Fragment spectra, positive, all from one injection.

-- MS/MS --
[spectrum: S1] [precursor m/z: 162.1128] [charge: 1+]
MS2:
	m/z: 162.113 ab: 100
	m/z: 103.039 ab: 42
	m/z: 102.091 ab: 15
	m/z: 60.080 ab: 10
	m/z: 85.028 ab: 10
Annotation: Composition C7H16NO3+; not identified further. RT 1.2 min.
Annotated peaks: 60.080 C3H10N+; 85.028 C4H5O2+ (C3H11NO lost); 102.091 C5H12NO+ (C2H4O2 lost); 103.039 C4H7O3+ (C3H9N lost); 162.113 C7H16NO3+ precursor

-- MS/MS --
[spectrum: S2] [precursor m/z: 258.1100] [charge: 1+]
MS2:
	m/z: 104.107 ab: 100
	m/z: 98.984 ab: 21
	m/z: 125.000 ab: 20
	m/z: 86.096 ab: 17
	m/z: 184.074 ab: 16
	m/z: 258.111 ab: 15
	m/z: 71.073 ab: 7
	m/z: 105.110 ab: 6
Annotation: Glycero-3-phosphocholine, C8H21NO6P, [M]+, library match (level 2). SMILES C[N+](C)(C)CCOP(=O)(O)OCC(O)CO. Compound class: Lipids and lipid-like molecules > Glycerophospholipids. RT 1.3 min.
Annotated peaks: 86.096 C5H12N+; 98.984 H4O4P+; 104.107 C5H14NO+; 125.000 C2H6O4P+; 184.074 C5H15NO4P+ (C3H6O2 lost); 258.111 C8H21NO6P+ precursor

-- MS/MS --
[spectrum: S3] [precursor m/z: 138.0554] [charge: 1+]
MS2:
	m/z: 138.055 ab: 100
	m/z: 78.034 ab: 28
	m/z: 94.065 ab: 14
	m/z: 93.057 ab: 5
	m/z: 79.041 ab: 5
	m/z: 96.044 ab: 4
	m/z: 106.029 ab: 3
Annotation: Putatively Homarine (C7H7NO2, [M+H]+): O=C([O-])c1cccc[n+]1C. (Organoheterocyclic compounds / Pyridines and derivatives). RT 1.4 min.
Annotated peaks: 78.034 C5H4N+ (C2H4O2 lost); 79.041 C5H5N+•; 93.057 C6H7N+•; 94.065 C6H8N+ (CO2 lost); 106.029 C6H4NO+ (CH4O lost); 138.055 C7H8NO2+ precursor

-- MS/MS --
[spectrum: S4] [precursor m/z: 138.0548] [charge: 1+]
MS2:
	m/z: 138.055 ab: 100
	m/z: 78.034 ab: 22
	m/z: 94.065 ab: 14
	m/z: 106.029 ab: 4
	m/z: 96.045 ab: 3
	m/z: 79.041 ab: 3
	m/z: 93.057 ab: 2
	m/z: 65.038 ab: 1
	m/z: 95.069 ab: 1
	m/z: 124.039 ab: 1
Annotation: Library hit: Homarine; C7H7NO2; [M+H]+; C[n+]1ccccc1C(=O)[O-]. (Organoheterocyclic compounds > Pyridines and derivatives). RT 1.4 min.
Annotated peaks: 65.038 C5H5+ (C2H3NO2 lost); 78.034 C5H4N+ (C2H4O2 lost); 94.065 C6H8N+ (CO2 lost); 106.029 C6H4NO+ (CH4O lost); 138.055 C7H8NO2+ precursor

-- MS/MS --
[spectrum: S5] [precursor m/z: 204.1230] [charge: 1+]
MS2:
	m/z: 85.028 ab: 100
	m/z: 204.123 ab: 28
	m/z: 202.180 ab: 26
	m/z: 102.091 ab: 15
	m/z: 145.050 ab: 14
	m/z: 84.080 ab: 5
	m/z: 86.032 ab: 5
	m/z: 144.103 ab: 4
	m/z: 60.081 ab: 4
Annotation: Level 2: Acetylcarnitine | C9H18NO4 | [M]+ | CC(=O)OC(CC(=O)O)C[N+](C)(C)C. (Lipids and lipid-like molecules > Fatty Acyls). RT 1.4 min.
Annotated peaks: 60.081 C3H10N+ protonated trimethylamine; 85.028 C4H5O2+ acylcarnitine marker; 144.103 C7H14NO2+ (C2H4O2 lost); 145.050 C6H9O4+ (*CC(CC(=O)O)OC(C)=O); 204.123 C9H18NO4+ precursor

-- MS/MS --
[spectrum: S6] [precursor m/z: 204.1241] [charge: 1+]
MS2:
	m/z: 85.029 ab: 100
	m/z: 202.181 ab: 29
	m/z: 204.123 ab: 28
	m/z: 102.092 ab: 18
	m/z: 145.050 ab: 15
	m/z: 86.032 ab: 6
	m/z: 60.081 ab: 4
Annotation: Formula C9H18NO4, ion [M]+. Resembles Acetylcarnitine (CC(=O)OC(CC(=O)O)C[N+](C)(C)C) but not peak for peak; possibly an isomer. Belongs to Lipids and lipid-like molecules / Fatty Acyls. RT 1.4 min.
Annotated peaks: 60.081 C3H10N+; 85.029 C4H5O2+; 145.050 C6H9O4+ (C3H9N lost); 204.123 C9H18NO4+ precursor

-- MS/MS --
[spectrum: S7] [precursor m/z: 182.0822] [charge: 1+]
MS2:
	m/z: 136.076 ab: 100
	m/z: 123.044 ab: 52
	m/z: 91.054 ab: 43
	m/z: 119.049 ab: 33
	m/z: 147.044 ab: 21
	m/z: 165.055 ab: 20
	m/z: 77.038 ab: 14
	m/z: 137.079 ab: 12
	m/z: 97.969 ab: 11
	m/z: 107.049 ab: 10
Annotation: C9H11NO3, seen as [M+H]+. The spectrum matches Tyrosine, NC(Cc1ccc(O)cc1)C(=O)O (MSI level 2). Class: Carboxylic acids and derivatives. RT 2.0 min.
Annotated peaks: 77.038 C6H5+; 91.054 C7H7+ (C2H5NO3 lost); 107.049 C7H7O+ (C2H5NO2 lost); 119.049 C8H7O+ (CH5NO2 lost); 123.044 C7H7O2+ (C2H5NO lost); 136.076 C8H10NO+ (CH2O2 lost); 147.044 C9H7O2+ (H2O + NH3 lost); 165.055 C9H9O3+ (NH3 lost)

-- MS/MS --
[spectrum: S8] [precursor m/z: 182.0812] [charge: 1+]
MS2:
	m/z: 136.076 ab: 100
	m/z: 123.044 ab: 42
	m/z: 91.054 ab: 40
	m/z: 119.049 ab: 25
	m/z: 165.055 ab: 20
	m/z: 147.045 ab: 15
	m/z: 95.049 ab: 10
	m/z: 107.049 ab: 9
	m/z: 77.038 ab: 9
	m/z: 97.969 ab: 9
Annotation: Neutral formula C9H11NO3 ([M+H]+); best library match Tyrosine, SMILES NC(Cc1ccc(O)cc1)C(=O)O. Compound class: Organic acids and derivatives > Carboxylic acids and derivatives. RT 2.0 min.
Annotated peaks: 77.038 C6H5+; 91.054 C7H7+ (C2H5NO3 lost); 95.049 C6H7O+ (C3H5NO2 lost); 107.049 C7H7O+ (C2H5NO2 lost); 119.049 C8H7O+ (CH5NO2 lost); 123.044 C7H7O2+ (C2H5NO lost); 136.076 C8H10NO+ (CH2O2 lost); 147.045 C9H7O2+ (H2O + NH3 lost); 165.055 C9H9O3+ (NH3 lost)

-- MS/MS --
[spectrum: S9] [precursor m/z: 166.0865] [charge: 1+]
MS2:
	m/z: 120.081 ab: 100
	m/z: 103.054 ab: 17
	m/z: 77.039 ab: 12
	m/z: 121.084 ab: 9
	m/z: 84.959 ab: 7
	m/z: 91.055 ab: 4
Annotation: [M+H]+ of C9H11NO2: Phenylalanine, NC(Cc1ccccc1)C(=O)O. Likely class: Carboxylic acids and derivatives. RT 3.2 min.
Structure candidates for C9H11NO2 [M+H]+, most likely first: Phenylalanine, NC(Cc1ccccc1)C(=O)O (0.93); other (0.07)
Annotated peaks: 77.039 C6H5+ phenyl; 91.055 C7H7+ benzyl/tropylium; 103.054 C8H7+ (CH5NO2 lost); 120.081 C8H10N+ phenylalanine immonium

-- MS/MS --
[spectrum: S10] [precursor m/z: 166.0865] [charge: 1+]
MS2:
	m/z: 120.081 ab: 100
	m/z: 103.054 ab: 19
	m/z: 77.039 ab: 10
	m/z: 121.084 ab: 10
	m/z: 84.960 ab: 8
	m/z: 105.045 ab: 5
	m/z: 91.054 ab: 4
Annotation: [M+H]+ of C9H11NO2: Phenylalanine, NC(Cc1ccccc1)C(=O)O. Likely class: Carboxylic acids and derivatives. RT 3.2 min.
Structure candidates for C9H11NO2 [M+H]+, most likely first: Phenylalanine, NC(Cc1ccccc1)C(=O)O (0.93); other (0.07)
Annotated peaks: 77.039 C6H5+ phenyl; 91.054 C7H7+ benzyl/tropylium; 103.054 C8H7+ (CH5NO2 lost); 120.081 C8H10N+ phenylalanine immonium

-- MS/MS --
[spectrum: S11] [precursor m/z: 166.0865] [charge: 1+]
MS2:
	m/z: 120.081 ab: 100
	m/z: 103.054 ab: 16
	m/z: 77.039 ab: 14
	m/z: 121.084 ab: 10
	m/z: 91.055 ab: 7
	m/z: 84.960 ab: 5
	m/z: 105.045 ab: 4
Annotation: [M+H]+ of C9H11NO2: Phenylalanine, NC(Cc1ccccc1)C(=O)O. Likely class: Carboxylic acids and derivatives. RT 3.2 min.
Structure candidates for C9H11NO2 [M+H]+, most likely first: Phenylalanine, NC(Cc1ccccc1)C(=O)O (0.93); other (0.07)
Annotated peaks: 77.039 C6H5+ phenyl; 91.055 C7H7+ benzyl/tropylium; 103.054 C8H7+ (CH5NO2 lost); 120.081 C8H10N+ phenylalanine immonium

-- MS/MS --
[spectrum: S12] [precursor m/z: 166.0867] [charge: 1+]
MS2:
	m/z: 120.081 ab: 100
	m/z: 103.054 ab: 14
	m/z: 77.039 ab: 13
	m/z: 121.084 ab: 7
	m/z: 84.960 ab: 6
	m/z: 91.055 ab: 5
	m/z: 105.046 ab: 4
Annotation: [M+H]+ of C9H11NO2: Phenylalanine, NC(Cc1ccccc1)C(=O)O. Likely class: Carboxylic acids and derivatives. RT 3.2 min.
Structure candidates for C9H11NO2 [M+H]+, most likely first: Phenylalanine, NC(Cc1ccccc1)C(=O)O (0.93); other (0.07)
Annotated peaks: 77.039 C6H5+ phenyl; 91.055 C7H7+ benzyl/tropylium; 103.054 C8H7+ (CH5NO2 lost); 120.081 C8H10N+ phenylalanine immonium

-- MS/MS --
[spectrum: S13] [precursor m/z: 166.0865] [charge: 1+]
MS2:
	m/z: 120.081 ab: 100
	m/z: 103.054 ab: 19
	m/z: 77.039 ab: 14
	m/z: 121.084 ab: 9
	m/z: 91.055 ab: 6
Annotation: [M+H]+ of C9H11NO2: Phenylalanine, NC(Cc1ccccc1)C(=O)O. Likely class: Carboxylic acids and derivatives. RT 3.3 min.
Structure candidates for C9H11NO2 [M+H]+, most likely first: Phenylalanine, NC(Cc1ccccc1)C(=O)O (0.93); other (0.07)
Annotated peaks: 77.039 C6H5+ phenyl; 91.055 C7H7+ benzyl/tropylium; 103.054 C8H7+ (CH5NO2 lost); 120.081 C8H10N+ phenylalanine immonium

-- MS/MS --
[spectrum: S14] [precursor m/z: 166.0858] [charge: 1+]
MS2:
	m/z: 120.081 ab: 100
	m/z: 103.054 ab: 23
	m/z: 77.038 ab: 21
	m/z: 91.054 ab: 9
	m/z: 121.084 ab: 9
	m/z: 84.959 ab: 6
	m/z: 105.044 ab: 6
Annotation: [M+H]+ of C9H11NO2: Phenylalanine, NC(Cc1ccccc1)C(=O)O. Likely class: Carboxylic acids and derivatives. RT 3.3 min.
Structure candidates for C9H11NO2 [M+H]+, most likely first: Phenylalanine, NC(Cc1ccccc1)C(=O)O (0.92); other (0.08)
Annotated peaks: 77.038 C6H5+ phenyl; 91.054 C7H7+ benzyl/tropylium; 103.054 C8H7+ (CH5NO2 lost); 120.081 C8H10N+ phenylalanine immonium

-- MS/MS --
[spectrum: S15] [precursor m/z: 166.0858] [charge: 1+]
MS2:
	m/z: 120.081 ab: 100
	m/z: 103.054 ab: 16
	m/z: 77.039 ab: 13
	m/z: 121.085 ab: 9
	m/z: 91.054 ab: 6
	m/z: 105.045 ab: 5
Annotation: [M+H]+ of C9H11NO2: Phenylalanine, NC(Cc1ccccc1)C(=O)O. Likely class: Carboxylic acids and derivatives. RT 3.3 min.
Structure candidates for C9H11NO2 [M+H]+, most likely first: Phenylalanine, NC(Cc1ccccc1)C(=O)O (0.93); other (0.07)
Annotated peaks: 77.039 C6H5+ phenyl; 91.054 C7H7+ benzyl/tropylium; 103.054 C8H7+ (CH5NO2 lost); 120.081 C8H10N+ phenylalanine immonium

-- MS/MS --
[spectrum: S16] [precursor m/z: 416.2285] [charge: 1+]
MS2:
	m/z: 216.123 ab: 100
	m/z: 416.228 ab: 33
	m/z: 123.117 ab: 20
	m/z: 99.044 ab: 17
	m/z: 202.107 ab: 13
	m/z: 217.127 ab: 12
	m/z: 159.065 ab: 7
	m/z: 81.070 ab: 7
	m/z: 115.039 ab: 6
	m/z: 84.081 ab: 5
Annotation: Ion C20H34NO8+, likely [M+H]+ of C20H33NO8; structure open. RT 7.8 min.
Annotated peaks: 81.070 C6H9+; 84.081 C5H10N+; 99.044 C5H7O2+; 115.039 C5H7O3+; 123.117 C9H15+; 159.065 C7H11O4+; 202.107 C9H16NO4+; 216.123 C10H18NO4+; 416.228 C20H34NO8+ precursor

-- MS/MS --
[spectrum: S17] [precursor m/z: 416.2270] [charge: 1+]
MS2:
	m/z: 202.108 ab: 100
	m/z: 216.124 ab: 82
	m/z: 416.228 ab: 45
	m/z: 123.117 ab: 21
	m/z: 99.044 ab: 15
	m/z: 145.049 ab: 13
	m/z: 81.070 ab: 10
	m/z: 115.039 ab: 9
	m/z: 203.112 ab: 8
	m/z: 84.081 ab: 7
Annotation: Ion C20H34NO8+, likely [M+H]+ of C20H33NO8; structure open. RT 7.8 min.
Annotated peaks: 81.070 C6H9+; 84.081 C5H10N+; 99.044 C5H7O2+; 115.039 C5H7O3+; 123.117 C9H15+; 145.049 C6H9O4+; 202.108 C9H16NO4+; 216.124 C10H18NO4+; 416.228 C20H34NO8+ precursor

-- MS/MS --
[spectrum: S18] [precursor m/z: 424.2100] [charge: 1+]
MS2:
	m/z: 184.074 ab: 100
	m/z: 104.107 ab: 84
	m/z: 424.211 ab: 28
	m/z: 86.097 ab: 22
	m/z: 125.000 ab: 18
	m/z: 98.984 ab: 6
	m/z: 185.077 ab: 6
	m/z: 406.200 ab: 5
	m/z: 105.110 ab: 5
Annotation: Ion C18H35NO8P+, likely [M+H]+ of C18H34NO8P; structure open. Likely class: Glycerophospholipids. RT 8.9 min.
Annotated peaks: 86.097 C5H12N+; 98.984 H4O4P+; 104.107 C5H14NO+; 125.000 C2H6O4P+; 184.074 C5H15NO4P+; 406.200 C18H33NO7P+ (H2O lost); 424.211 C18H35NO8P+ precursor

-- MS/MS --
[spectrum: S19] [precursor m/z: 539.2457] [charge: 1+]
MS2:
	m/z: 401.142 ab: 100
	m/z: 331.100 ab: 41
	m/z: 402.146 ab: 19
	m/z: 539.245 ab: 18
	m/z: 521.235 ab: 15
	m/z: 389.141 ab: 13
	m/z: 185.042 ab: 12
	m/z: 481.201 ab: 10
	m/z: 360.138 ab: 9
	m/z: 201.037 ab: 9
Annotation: Ion C25H40NaO11+, likely [M+Na]+ of C25H40O11; structure open. RT 12.0 min.
Annotated peaks: 185.042 C6H10NaO5+; 201.037 C6H10NaO6+; 331.100 C12H20NaO9+; 389.141 C15H26NaO10+; 401.142 C16H26NaO10+; 481.201 C22H34NaO10+ (C3H6O lost); 521.235 C25H38NaO10+ (H2O lost); 539.245 C25H40NaO11+ precursor

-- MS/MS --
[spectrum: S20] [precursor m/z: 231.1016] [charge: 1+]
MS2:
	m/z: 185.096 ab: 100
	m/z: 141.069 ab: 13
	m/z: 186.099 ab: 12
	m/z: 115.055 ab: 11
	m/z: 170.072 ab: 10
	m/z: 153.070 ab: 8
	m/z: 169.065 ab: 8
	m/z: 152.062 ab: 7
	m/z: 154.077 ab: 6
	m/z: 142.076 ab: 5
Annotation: Ion C14H15O3+, likely [M+H]+ of C14H14O3; structure open. Likely class: Naphthalenes. RT 12.3 min.
Annotated peaks: 115.055 C9H7+; 141.069 C11H9+ (C3H6O3 lost); 153.070 C12H9+ (C2H6O3 lost); 169.065 C12H9O+ (C2H6O2 lost); 170.072 C12H10O+•; 185.096 C13H13O+ (CH2O2 lost)

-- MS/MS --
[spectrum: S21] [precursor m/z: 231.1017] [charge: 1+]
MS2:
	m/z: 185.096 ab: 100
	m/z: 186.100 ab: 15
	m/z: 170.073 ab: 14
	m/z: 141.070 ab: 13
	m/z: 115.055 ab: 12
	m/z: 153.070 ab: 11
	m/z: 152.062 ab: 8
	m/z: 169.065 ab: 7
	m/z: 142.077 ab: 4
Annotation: Ion C14H15O3+, likely [M+H]+ of C14H14O3; structure open. Likely class: Naphthalenes. RT 12.4 min.
Annotated peaks: 115.055 C9H7+; 141.070 C11H9+ (C3H6O3 lost); 153.070 C12H9+ (C2H6O3 lost); 169.065 C12H9O+ (C2H6O2 lost); 170.073 C12H10O+•; 185.096 C13H13O+ (CH2O2 lost)

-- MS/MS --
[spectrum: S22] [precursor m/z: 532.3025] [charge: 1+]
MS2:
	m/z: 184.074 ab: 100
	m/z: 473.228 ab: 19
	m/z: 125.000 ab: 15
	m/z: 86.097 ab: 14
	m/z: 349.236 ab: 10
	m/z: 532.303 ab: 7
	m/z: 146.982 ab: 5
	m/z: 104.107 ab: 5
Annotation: Composition C24H48NNaO8P+; not identified further. Likely class: Glycerophospholipids. Another ion of the same compound would help confirm this. RT 13.0 min.
Annotated peaks: 86.097 C5H12N+; 104.107 C5H14NO+; 146.982 C2H5NaO4P+; 473.228 C21H39NaO8P+ (C3H9N lost); 532.303 C24H48NNaO8P+ precursor

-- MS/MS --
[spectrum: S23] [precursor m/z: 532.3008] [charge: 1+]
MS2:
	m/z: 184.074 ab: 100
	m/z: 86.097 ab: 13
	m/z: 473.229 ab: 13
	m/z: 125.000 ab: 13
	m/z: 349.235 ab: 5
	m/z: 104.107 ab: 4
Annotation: Composition C24H48NNaO8P+; not identified further. Likely class: Glycerophospholipids. Another ion of the same compound would help confirm this. RT 13.0 min.
Annotated peaks: 86.097 C5H12N+; 104.107 C5H14NO+; 473.229 C21H39NaO8P+ (C3H9N lost)

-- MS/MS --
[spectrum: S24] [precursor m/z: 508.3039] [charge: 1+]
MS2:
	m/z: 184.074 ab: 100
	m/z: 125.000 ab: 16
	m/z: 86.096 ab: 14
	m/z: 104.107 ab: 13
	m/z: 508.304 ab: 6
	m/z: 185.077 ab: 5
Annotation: Composition C24H47NO8P+; not identified further. Likely class: Glycerophospholipids. RT 13.4 min.
Annotated peaks: 86.096 C5H12N+; 104.107 C5H14NO+; 125.000 C2H6O4P+; 184.074 C5H15NO4P+; 508.304 C24H47NO8P+ precursor

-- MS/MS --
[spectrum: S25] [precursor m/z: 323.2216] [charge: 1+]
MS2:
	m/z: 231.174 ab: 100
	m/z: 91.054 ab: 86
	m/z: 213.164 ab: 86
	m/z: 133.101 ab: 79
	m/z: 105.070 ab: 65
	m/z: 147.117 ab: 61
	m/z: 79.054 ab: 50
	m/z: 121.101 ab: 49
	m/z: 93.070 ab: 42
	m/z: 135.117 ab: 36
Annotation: Composition C19H31O4+; not identified further. RT 13.4 min.
Annotated peaks: 79.054 C6H7+; 91.054 C7H7+; 93.070 C7H9+; 105.070 C8H9+; 121.101 C9H13+; 133.101 C10H13+; 135.117 C10H15+; 147.117 C11H15+; 213.164 C16H21+; 231.174 C16H23O+ (C3H8O3 lost)

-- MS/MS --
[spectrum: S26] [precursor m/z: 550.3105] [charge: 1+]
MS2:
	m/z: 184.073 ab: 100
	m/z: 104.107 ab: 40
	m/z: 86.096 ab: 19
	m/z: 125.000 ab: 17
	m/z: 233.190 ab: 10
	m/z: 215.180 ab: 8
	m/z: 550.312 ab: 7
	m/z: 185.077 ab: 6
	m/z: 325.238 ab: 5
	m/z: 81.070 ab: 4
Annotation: Composition C26H49NO9P+; not identified further. Likely class: Glycerophospholipids. RT 13.5 min.
Annotated peaks: 81.070 C6H9+; 86.096 C5H12N+; 104.107 C5H14NO+; 125.000 C2H6O4P+; 184.073 C5H15NO4P+; 215.180 C16H23+; 233.190 C16H25O+; 325.238 C19H33O4+; 550.312 C26H49NO9P+ precursor

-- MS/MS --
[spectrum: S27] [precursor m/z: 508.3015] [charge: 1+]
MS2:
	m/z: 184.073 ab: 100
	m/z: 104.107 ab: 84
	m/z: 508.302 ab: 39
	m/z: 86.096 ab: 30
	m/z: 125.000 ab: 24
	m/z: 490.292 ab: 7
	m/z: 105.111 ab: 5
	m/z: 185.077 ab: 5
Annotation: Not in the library, but it fragments like LPC 16:1 offset by +13.9793 = +O -H2. So [M+H]+ of C24H46NO8P. Likely change: CH2 oxidized to a carbonyl. RT 13.6 min.
Annotated peaks: 86.096 C5H12N+; 104.107 C5H14NO+; 125.000 C2H6O4P+; 184.073 C5H15NO4P+; 490.292 C24H45NO7P+ (H2O lost); 508.302 C24H47NO8P+ precursor

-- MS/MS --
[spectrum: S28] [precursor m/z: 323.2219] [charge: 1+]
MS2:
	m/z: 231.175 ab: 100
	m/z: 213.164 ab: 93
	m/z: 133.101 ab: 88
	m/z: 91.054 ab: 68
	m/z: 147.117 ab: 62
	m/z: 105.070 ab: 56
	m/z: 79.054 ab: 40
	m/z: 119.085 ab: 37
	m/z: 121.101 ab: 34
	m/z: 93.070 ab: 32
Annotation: Composition C19H31O4+; not identified further. RT 13.6 min.
Annotated peaks: 79.054 C6H7+; 91.054 C7H7+; 93.070 C7H9+; 105.070 C8H9+; 119.085 C9H11+; 121.101 C9H13+; 133.101 C10H13+; 147.117 C11H15+; 213.164 C16H21+; 231.175 C16H23O+ (C3H8O3 lost)

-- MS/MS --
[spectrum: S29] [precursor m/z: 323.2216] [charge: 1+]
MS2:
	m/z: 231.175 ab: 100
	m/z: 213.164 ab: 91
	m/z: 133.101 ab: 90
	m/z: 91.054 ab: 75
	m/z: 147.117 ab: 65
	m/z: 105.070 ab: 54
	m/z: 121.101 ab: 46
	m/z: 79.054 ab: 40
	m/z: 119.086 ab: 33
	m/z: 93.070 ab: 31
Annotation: Composition C19H31O4+; not identified further. RT 13.6 min.
Annotated peaks: 79.054 C6H7+; 91.054 C7H7+; 93.070 C7H9+; 105.070 C8H9+; 119.086 C9H11+; 121.101 C9H13+; 133.101 C10H13+; 147.117 C11H15+; 213.164 C16H21+; 231.175 C16H23O+ (C3H8O3 lost)

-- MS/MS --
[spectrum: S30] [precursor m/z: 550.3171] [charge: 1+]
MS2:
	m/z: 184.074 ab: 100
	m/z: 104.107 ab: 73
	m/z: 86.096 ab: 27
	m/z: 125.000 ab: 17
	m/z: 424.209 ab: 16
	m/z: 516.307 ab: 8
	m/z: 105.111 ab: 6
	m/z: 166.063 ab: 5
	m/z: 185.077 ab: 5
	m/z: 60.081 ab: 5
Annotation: Composition C26H49NO9P+; not identified further. Likely class: Glycerophospholipids. RT 13.7 min.
Annotated peaks: 60.081 C3H10N+; 86.096 C5H12N+; 104.107 C5H14NO+; 125.000 C2H6O4P+; 166.063 C5H13NO3P+; 184.074 C5H15NO4P+; 424.209 C18H35NO8P+

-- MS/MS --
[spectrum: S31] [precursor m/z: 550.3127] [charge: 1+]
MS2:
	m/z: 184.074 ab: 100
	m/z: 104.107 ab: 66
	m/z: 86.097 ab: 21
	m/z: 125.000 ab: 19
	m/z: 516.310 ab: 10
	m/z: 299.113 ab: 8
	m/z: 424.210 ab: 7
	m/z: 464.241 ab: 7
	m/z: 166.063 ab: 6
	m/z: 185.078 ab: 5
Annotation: Composition C26H49NO9P+; not identified further. Likely class: Glycerophospholipids. RT 13.7 min.
Annotated peaks: 86.097 C5H12N+; 104.107 C5H14NO+; 125.000 C2H6O4P+; 166.063 C5H13NO3P+; 184.074 C5H15NO4P+; 424.210 C18H35NO8P+; 464.241 C21H39NO8P+ (C5H10O lost)

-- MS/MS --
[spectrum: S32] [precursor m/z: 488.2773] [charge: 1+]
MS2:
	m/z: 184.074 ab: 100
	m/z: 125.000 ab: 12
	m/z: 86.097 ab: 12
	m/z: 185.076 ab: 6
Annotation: Composition C24H43NO7P+; not identified further. Likely class: Glycerophospholipids. RT 13.8 min.
Annotated peaks: 86.097 C5H12N+; 125.000 C2H6O4P+; 184.074 C5H15NO4P+

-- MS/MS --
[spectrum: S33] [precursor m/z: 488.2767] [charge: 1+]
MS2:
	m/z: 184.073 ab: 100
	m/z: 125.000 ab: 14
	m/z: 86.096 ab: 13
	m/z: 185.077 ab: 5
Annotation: lysophosphatidylcholine; LPC 16:4; C24H42NO7P; [M+H]+. Double-bond position and branching are not determined. RT 13.8 min.
Annotated peaks: 86.096 C5H12N+; 125.000 C2H6O4P+; 184.073 C5H15NO4P+

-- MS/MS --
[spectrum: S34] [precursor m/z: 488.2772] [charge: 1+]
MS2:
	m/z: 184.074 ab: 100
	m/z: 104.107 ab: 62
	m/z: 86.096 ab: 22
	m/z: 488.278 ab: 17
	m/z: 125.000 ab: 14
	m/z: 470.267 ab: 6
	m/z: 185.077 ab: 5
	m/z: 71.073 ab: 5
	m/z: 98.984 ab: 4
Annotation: [M+H]+ of LPC 16:4, C24H42NO7P (rule-based lipid annotation). RT 14.1 min.
Annotated peaks: 86.096 C5H12N+; 98.984 H4O4P+; 104.107 C5H14NO+; 125.000 C2H6O4P+; 184.074 C5H15NO4P+; 470.267 C24H41NO6P+ (H2O lost); 488.278 C24H43NO7P+ precursor

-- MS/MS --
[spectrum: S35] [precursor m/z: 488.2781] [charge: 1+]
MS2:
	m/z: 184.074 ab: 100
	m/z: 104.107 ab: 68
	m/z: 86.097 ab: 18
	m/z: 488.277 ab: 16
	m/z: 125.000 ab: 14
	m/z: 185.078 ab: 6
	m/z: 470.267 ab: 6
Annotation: Fragments are those of a lysophosphatidylcholine. Mass fits LPC 16:4, C24H42NO7P, as [M+H]+. RT 14.1 min.
Annotated peaks: 86.097 C5H12N+; 104.107 C5H14NO+; 125.000 C2H6O4P+; 184.074 C5H15NO4P+; 470.267 C24H41NO6P+ (H2O lost); 488.277 C24H43NO7P+ precursor

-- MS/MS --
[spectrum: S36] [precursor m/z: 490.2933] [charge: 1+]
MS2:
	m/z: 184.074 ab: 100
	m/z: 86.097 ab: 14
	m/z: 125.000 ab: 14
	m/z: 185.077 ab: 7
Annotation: Composition C24H45NO7P+; not identified further. Likely class: Glycerophospholipids. RT 14.5 min.
Annotated peaks: 86.097 C5H12N+; 125.000 C2H6O4P+; 184.074 C5H15NO4P+

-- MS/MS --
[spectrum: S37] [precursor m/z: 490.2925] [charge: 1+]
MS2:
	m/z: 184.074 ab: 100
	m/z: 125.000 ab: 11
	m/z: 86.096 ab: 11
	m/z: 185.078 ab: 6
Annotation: Composition C24H45NO7P+; not identified further. Likely class: Glycerophospholipids. RT 14.6 min.
Annotated peaks: 86.096 C5H12N+; 125.000 C2H6O4P+; 184.074 C5H15NO4P+

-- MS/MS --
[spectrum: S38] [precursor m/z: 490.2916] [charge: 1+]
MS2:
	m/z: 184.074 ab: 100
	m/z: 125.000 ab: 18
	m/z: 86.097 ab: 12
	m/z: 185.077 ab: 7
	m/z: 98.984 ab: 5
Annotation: Composition C24H45NO7P+; not identified further. Likely class: Glycerophospholipids. RT 14.6 min.
Annotated peaks: 86.097 C5H12N+; 98.984 H4O4P+; 125.000 C2H6O4P+; 184.074 C5H15NO4P+

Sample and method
Sample origin: Pseudo-nitzschia multistriata
Acquired on: Bruker Daltonics maXis series
Preparation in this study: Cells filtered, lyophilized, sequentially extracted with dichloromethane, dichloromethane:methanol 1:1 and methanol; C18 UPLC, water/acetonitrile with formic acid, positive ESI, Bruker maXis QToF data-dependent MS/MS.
Material: cell pellet endo-metabolites
Medium: artificial sea water
Dataset: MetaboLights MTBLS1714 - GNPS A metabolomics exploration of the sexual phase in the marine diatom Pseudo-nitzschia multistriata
